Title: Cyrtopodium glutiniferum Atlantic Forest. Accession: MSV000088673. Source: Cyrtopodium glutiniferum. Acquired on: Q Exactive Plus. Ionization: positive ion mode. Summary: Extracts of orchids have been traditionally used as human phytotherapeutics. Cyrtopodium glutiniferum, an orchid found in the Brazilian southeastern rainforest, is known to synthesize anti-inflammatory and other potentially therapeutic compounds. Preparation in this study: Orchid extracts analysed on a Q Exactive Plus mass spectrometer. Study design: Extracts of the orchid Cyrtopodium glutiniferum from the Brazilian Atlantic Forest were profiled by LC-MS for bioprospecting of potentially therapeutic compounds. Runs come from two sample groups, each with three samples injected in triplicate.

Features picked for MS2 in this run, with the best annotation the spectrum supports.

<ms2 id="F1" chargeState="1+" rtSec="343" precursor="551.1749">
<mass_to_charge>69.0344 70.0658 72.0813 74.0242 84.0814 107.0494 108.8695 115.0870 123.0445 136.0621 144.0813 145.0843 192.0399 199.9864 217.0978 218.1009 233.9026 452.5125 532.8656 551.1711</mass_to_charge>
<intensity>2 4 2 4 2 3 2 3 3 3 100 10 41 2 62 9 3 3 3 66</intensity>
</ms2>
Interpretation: No confident match or formula.

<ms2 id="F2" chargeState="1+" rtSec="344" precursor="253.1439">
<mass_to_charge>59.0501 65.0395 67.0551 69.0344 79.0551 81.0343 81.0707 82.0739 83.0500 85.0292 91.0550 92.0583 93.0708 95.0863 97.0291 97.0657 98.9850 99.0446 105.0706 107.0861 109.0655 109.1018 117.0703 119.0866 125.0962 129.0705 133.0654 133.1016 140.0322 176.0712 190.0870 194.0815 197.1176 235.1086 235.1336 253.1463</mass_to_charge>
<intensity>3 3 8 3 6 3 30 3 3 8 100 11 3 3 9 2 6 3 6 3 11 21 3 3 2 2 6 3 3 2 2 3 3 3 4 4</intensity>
<label>"" "" "C5H7+" "" "C6H7+" "" "C6H9+" "" "" "C4H5O2+" "C7H7+" "" "" "" "C5H5O2+" "" "" "" "C8H9+" "" "C7H9O+" "C8H13+" "" "" "" "" "C9H9O+" "" "" "" "" "" "" "" "C14H19O3+" "C14H21O4+ precursor"</label>
</ms2>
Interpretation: Likely formula C14H20O4 ([M+H]+, ion C14H21O4+). Confidence 0.91.

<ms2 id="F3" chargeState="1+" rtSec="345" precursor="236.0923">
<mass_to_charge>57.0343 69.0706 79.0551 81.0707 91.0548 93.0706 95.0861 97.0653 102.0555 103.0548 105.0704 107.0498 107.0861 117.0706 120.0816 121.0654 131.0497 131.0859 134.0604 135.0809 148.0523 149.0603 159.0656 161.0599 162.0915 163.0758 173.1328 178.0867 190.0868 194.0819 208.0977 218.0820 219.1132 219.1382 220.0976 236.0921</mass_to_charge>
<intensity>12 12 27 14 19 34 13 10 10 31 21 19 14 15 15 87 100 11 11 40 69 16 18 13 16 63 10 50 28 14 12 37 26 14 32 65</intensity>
<label>"C3H5O+" "C5H9+" "C6H7+" "C6H9+" "C7H7+" "C7H9+" "C7H11+" "C6H9O+" "C4H8NO2+" "C8H7+" "C8H9+" "C7H7O+" "C8H11+" "C9H9+" "C8H10N+" "C8H9O+" "C9H7O+" "C10H11+" "C8H8NO+" "C9H11O+" "C9H8O2+•" "C9H9O2+" "C7H11O4+" "C10H9O2+" "C10H12NO+" "C10H11O2+" "" "C10H12NO2+" "C11H12NO2+" "C10H12NO3+" "C11H14NO3+" "C12H12NO3+" "" "" "" "C12H14NO4+ precursor"</label>
</ms2>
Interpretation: Composition C12H14NO4+; not identified further. Confidence 1.00.

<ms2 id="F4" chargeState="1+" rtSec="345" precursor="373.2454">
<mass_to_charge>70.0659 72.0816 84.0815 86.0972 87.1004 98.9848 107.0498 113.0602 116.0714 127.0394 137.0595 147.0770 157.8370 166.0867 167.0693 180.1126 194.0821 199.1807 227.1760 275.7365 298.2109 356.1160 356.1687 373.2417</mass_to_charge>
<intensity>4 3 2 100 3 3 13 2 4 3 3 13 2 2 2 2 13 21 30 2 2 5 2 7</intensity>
<label>"C4H8N+" "" "" "C5H12N+" "" "" "C7H7O+" "" "" "" "" "C5H11N2O3+" "" "" "" "" "C10H12NO3+" "C11H23N2O+" "C12H23N2O2+" "" "" "" "" ""</label>
</ms2>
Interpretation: Likely formula C17H32N4O5 ([M+H]+, ion C17H33N4O5+). Likely class: Polypeptides. Confidence 0.95.

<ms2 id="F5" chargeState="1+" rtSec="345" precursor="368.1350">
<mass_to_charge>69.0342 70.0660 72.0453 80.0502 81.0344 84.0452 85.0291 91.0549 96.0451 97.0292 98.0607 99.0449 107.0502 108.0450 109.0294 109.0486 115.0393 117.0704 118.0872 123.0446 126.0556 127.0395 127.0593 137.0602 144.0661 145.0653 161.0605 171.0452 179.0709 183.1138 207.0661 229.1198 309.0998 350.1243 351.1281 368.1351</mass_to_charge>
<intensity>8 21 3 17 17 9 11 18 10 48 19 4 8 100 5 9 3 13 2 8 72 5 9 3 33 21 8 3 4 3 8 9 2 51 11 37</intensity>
<label>"C4H5O+" "C4H8N+" "" "C5H6N+" "C5H5O+" "C4H6NO+" "C4H5O2+" "C7H7+" "C5H6NO+" "C5H5O2+" "C5H8NO+" "" "C7H7O+" "C6H6NO+" "C6H5O2+" "" "" "C9H9+" "" "C7H7O2+" "C6H8NO2+" "C6H7O3+" "" "" "C6H10NO3+" "C10H9O+" "C10H9O2+" "" "C10H11O3+" "" "C11H11O4+" "" "" "C17H20NO7+" "" "C17H22NO8+ precursor"</label>
</ms2>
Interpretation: Composition C17H22NO8+; not identified further. Confidence 0.95.

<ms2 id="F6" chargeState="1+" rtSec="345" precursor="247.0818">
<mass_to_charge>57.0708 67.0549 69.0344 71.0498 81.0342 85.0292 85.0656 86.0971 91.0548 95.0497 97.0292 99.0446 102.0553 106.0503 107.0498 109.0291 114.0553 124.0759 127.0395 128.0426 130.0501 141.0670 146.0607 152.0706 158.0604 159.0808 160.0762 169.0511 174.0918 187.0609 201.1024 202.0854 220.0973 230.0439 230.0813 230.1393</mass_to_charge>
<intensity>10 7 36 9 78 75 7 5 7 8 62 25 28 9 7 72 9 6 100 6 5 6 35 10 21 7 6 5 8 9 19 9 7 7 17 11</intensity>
<label>"C4H9+" "C5H7+" "C4H5O+" "C4H7O+" "C5H5O+" "C4H5O2+" "C5H9O+" "" "C7H7+" "C6H7O+" "C5H5O2+" "C5H7O2+" "" "" "C7H7O+" "C6H5O2+" "" "" "C6H7O3+" "" "" "" "" "" "" "" "" "C8H9O4+" "" "C8H11O5+" "" "" "" "" "" ""</label>
</ms2>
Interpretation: Composition C10H15O7+; not identified further. Confidence 1.00.

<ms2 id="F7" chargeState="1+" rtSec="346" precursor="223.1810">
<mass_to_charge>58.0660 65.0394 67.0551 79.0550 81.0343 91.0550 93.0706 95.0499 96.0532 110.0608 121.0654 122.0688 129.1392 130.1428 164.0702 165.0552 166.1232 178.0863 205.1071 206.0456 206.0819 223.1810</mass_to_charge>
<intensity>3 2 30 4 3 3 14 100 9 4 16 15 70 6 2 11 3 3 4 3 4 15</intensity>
<label>"" "" "C5H7+" "C6H7+" "" "" "C7H9+" "C6H7O+" "" "C6H8NO+" "C8H9O+" "" "C7H17N2+" "" "" "" "" "" "" "" "" "C13H23N2O+ precursor"</label>
</ms2>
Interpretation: Likely formula C13H22N2O ([M+H]+, ion C13H23N2O+). Confidence 0.94.
Chance of each structure for C13H22N2O [M+H]+: 28% Nigragillin, CC=CC=CC(=O)N1CC(C)N(C)CC1C; 10% 1-(2,4,6-trimethylpiperazin-1-yl)hexa-2,4-dien-1-one, CC=CC=CC(=O)N1C(C)CN(C)CC1C; 62% other

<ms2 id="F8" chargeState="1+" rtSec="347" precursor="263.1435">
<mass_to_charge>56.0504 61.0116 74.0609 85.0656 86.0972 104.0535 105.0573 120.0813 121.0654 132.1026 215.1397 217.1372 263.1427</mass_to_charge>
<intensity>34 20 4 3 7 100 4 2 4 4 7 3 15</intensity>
<label>"C3H6N+" "C2H5S+" "C3H8NO+" "" "C5H12N+" "C4H10NS+" "" "" "" "C6H14NO2+" "C10H19N2O3+" "" "C11H23N2O3S+ precursor"</label>
</ms2>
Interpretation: Likely formula C11H22N2O3S ([M+H]+, ion C11H23N2O3S+). Likely class: Carboxylic acids and derivatives. Confidence 0.99.
Chance of each structure for C11H22N2O3S [M+H]+: 30% methionylisoleucine, CCC(C)C(NC(=O)C(N)CCSC)C(=O)O; 17% Met-Leu, CSCCC(N)C(=O)NC(CC(C)C)C(=O)O; 53% other

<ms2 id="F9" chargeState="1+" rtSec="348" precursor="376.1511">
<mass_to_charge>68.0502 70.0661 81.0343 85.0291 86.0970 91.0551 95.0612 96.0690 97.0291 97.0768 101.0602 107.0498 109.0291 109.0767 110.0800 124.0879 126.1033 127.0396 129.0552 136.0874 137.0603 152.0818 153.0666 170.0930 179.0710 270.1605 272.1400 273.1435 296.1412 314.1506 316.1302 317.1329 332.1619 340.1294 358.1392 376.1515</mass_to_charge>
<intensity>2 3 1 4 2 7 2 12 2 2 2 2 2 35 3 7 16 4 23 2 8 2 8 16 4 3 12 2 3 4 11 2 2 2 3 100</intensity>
<label>"C4H6N+" "C4H8N+" "" "C4H5O2+" "C5H12N+" "C7H7+" "C5H7N2+" "" "C5H5O2+" "C5H9N2+" "C5H9O2+" "C7H7O+" "C6H5O2+" "C6H9N2+" "" "C6H10N3+" "C6H12N3+" "C6H7O3+" "C6H9O3+" "C7H10N3+" "C8H9O2+" "C7H10N3O+" "C7H9N2O2+" "C7H12N3O2+" "C10H11O3+" "" "C15H18N3O2+" "" "C17H18N3O2+" "" "C16H18N3O4+" "" "C17H22N3O4+" "" "" "C18H22N3O6+ precursor"</label>
</ms2>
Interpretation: Formula C18H21N3O6 ([M+H]+), rings plus double bonds: 10. No structure assigned.

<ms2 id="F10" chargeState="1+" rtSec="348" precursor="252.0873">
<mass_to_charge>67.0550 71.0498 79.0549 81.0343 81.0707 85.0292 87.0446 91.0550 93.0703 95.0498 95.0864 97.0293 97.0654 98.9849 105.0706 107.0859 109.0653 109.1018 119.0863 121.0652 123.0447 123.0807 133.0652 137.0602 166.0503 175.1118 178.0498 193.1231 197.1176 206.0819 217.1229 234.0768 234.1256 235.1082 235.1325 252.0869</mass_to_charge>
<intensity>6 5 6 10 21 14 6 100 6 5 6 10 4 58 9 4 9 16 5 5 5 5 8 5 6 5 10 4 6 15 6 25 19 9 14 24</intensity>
<label>"C5H7+" "C4H7O+" "C6H7+" "C5H5O+" "C6H9+" "C4H5O2+" "C4H7O2+" "C7H7+" "C7H9+" "C6H7O+" "C7H11+" "C5H5O2+" "C6H9O+" "" "C8H9+" "C8H11+" "C7H9O+" "" "C9H11+" "C8H9O+" "C7H7O2+" "C8H11O+" "C9H9O+" "C8H9O2+" "C8H8NO3+" "" "" "" "" "C11H12NO3+" "" "C12H12NO4+" "" "" "" "C12H14NO5+ precursor"</label>
</ms2>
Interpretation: Composition C12H14NO5+; not identified further. Confidence 0.99.

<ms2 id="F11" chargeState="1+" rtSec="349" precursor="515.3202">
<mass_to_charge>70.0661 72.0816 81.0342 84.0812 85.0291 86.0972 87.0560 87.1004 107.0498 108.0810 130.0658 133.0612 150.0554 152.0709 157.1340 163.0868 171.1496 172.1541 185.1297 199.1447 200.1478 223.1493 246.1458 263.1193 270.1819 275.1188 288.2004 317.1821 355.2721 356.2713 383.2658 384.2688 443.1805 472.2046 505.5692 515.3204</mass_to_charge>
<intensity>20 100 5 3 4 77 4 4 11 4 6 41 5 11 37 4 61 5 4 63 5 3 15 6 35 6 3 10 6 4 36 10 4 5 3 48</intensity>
<label>"C4H8N+" "C4H10N+" "C5H5O+" "" "C4H5O2+" "C5H12N+" "" "" "C7H7O+" "C7H10N+" "C9H8N+" "C4H9N2O3+" "C8H8NO2+" "C8H10NO2+" "C8H17N2O+" "C9H11N2O+" "C9H19N2O+" "" "" "C10H19N2O2+" "" "" "C10H20N3O4+" "C17H15N2O+" "C13H24N3O3+" "C18H15N2O+" "" "" "C18H35N4O3+" "C22H34N3O+" "" "" "" "" "" "C23H43N6O7+ precursor"</label>
</ms2>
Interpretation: Likely formula C23H42N6O7 ([M+H]+, ion C23H43N6O7+). Likely class: Carboxylic acids and derivatives. Confidence 0.99.

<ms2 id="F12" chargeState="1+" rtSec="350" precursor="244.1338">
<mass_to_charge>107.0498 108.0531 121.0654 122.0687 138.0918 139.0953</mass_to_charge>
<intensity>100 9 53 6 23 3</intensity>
<label>"C7H7O+" "" "C8H9O+" "" "C8H12NO+" ""</label>
</ms2>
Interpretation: Composition C15H18NO2+; not identified further. Confidence 1.00.

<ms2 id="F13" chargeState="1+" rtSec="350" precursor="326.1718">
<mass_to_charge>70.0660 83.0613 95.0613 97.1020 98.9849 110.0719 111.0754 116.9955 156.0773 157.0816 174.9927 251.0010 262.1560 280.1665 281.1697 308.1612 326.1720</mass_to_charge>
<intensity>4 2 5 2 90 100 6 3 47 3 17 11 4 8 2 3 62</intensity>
<label>"C4H8N+" "" "C5H7N2+" "" "" "C5H8N3+" "" "" "C6H10N3O2+" "" "" "" "" "C14H22N3O3+" "" "" "C15H24N3O5+ precursor"</label>
</ms2>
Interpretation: Likely formula C15H23N3O5 ([M+H]+, ion C15H24N3O5+). Likely class: Carboxylic acids and derivatives. Confidence 1.00.
Chance of each structure for C15H23N3O5 [M+H]+: 13% O=C(O)CCCCCCCC(=O)NC(Cc1cnc[nH]1)C(=O)O (in silico); 87% other

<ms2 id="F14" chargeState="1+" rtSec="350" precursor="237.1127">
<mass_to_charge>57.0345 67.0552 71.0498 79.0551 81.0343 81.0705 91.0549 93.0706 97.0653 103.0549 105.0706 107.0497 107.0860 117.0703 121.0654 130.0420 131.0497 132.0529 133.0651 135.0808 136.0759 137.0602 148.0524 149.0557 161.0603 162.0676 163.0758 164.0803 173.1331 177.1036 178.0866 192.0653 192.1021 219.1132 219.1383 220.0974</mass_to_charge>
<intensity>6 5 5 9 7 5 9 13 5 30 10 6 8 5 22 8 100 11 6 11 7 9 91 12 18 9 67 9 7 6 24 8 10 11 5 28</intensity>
<label>"C3H5O+" "C5H7+" "C4H7O+" "C6H7+" "C5H5O+" "C6H9+" "C7H7+" "C7H9+" "C6H9O+" "C8H7+" "C8H9+" "C7H7O+" "C8H11+" "C9H9+" "C8H9O+" "" "C9H7O+" "" "C9H9O+" "C9H11O+" "" "C8H9O2+" "C9H8O2+•" "" "C10H9O2+" "" "C10H11O2+" "" "" "" "" "" "" "" "" ""</label>
</ms2>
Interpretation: Composition C13H17O4+; not identified further. Confidence 1.00.

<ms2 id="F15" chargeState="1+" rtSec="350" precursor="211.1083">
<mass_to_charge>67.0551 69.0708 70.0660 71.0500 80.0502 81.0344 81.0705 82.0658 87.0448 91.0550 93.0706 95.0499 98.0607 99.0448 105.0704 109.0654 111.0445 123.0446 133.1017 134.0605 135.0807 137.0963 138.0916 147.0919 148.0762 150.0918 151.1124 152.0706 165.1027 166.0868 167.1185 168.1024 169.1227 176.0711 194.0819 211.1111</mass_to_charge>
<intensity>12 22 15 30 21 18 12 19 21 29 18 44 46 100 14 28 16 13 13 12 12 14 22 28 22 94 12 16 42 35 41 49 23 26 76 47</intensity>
<label>"C5H7+" "C5H9+" "C4H8N+" "C4H7O+" "C5H6N+" "C5H5O+" "C6H9+" "C5H8N+" "C4H7O2+" "C7H7+" "C7H9+" "C6H7O+" "C5H8NO+" "C5H7O2+" "C8H9+" "C7H9O+" "C6H7O2+" "C7H7O2+" "" "C8H8NO+" "C9H11O+" "C9H13O+" "C8H12NO+" "C9H11N2+" "C9H10NO+" "C9H12NO+" "" "C8H10NO2+" "C9H13N2O+" "C9H12NO2+" "C9H15N2O+" "C9H14NO2+" "" "C10H10NO2+" "C10H12NO3+" "C10H15N2O3+ precursor"</label>
</ms2>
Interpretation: Composition C10H15N2O3+; not identified further. Confidence 0.96.

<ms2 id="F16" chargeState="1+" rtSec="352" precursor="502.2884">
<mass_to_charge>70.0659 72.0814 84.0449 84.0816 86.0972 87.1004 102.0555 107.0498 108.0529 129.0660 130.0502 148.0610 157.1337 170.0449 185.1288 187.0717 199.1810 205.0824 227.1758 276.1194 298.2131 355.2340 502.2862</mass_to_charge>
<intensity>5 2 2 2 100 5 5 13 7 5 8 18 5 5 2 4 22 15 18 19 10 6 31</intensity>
<label>"C4H8N+" "" "" "" "C5H12N+" "" "C4H8NO2+" "C7H7O+" "" "C5H9N2O2+" "C5H8NO3+" "C5H10NO4+" "C8H17N2O+" "C7H8NO4+" "" "C7H11N2O4+" "C11H23N2O+" "C7H13N2O5+" "C12H23N2O2+" "" "" "C16H35O8+" "C22H40N5O8+ precursor"</label>
</ms2>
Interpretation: Likely formula C22H39N5O8 ([M+H]+, ion C22H40N5O8+). Likely class: Polypeptides. Confidence 0.99.

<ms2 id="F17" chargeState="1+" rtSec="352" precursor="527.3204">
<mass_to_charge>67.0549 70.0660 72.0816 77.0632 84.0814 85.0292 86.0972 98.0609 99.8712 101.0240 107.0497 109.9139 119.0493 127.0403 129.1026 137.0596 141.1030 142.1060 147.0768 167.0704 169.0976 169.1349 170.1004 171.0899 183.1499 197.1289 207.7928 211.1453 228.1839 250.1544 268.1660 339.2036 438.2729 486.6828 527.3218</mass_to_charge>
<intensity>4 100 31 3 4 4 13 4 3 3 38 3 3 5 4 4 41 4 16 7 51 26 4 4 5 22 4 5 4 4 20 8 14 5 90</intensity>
<label>"" "C4H8N+" "C4H10N+" "" "C5H10N+" "" "C5H12N+" "C5H8NO+" "" "" "C7H7O+" "" "" "C6H7O3+" "" "" "C7H13N2O+" "" "C5H11N2O3+" "C9H11O3+" "C8H13N2O2+" "C9H17N2O+" "" "" "C10H19N2O+" "C10H17N2O2+" "" "C11H19N2O2+" "" "" "C11H20N6O2+•" "C16H27N4O4+" "C21H36N5O5+" "" "C24H43N6O7+ precursor"</label>
</ms2>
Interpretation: Likely formula C24H42N6O7 ([M+H]+, ion C24H43N6O7+). Likely class: Polypeptides. Confidence 0.98.

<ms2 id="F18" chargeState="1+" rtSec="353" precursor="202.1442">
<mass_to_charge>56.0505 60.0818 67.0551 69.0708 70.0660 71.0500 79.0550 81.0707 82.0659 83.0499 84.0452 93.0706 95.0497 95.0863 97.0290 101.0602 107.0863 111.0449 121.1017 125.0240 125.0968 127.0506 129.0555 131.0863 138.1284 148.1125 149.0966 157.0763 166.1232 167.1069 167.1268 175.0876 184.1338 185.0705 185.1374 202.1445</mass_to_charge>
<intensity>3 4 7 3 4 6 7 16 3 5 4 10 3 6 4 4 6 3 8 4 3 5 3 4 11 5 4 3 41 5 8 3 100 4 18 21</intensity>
<label>"" "C3H10N+" "C5H7+" "" "" "C4H7O+" "C6H7+" "C6H9+" "" "C5H7O+" "" "C7H9+" "" "C7H11+" "C5H5O2+" "C5H9O2+" "C8H11+" "" "C9H13+" "" "" "" "" "C10H11+" "C9H16N+" "C10H14N+" "" "" "C10H16NO+" "C10H15O2+" "" "" "C10H18NO2+" "" "" "C10H20NO3+ precursor"</label>
</ms2>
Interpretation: Likely formula C10H19NO3 ([M+H]+, ion C10H20NO3+). Confidence 0.80.
Chance of each structure for C10H19NO3 [M+H]+: 10% 10-amino-9-oxodecanoic acid, NCC(=O)CCCCCCCC(=O)O; 90% other
